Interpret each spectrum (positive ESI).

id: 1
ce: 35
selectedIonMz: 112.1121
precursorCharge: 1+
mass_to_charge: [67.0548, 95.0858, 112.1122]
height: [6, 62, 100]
The ion is C7H14N+. Confidence 1.00. Observed at 0.5 min.
Peak formulas, by exact mass: m/z 67.0548 C5H7+ (C2H7N lost); m/z 95.0858 C7H11+ (NH3 lost); m/z 112.1122 C7H14N+ (precursor)

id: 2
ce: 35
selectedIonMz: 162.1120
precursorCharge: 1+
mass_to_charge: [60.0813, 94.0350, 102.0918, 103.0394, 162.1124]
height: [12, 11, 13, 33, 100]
The ion is C7H16NO3+. Confidence 1.00. Observed at 0.4 min.
Peak formulas, by exact mass: m/z 60.0813 C3H10N+; m/z 102.0918 C5H12NO+ (C2H4O2 lost); m/z 103.0394 C4H7O3+ (C3H9N lost); m/z 162.1124 C7H16NO3+ (precursor)

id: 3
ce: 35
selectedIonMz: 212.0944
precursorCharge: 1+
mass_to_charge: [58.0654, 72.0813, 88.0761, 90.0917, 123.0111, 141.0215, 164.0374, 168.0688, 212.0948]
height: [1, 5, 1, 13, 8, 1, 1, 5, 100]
The ion is C7H18NO4S+. Likely class: Organic sulfonic acids and derivatives. Confidence 1.00. Observed at 0.5 min.
Peak formulas, by exact mass: m/z 58.0654 C3H8N+; m/z 72.0813 C4H10N+; m/z 88.0761 C4H10NO+; m/z 90.0917 C4H12NO+; m/z 123.0111 C3H7O3S+ (C4H11NO lost); m/z 141.0215 C3H9O4S+ (C4H9N lost); m/z 164.0374 C5H10NO3S+ (C2H8O lost); m/z 168.0688 C5H14NO3S+ (C2H4O lost); m/z 212.0948 C7H18NO4S+ (precursor)

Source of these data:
Organism or sample type: Mus musculus
Mass spectrometer: Thermo Q Exactive Orbitrap
Study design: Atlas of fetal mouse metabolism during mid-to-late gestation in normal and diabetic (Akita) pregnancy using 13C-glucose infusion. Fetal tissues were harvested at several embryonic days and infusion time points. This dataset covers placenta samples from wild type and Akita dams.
Sample: material: placenta; genotype: Akita (diabetic dam); method: HILIC, polarity switching, 13C-glucose tracing; chromatography: HILIC; SeQuant ZIC-HILIC (150 x 2.1mm,5um)
Project: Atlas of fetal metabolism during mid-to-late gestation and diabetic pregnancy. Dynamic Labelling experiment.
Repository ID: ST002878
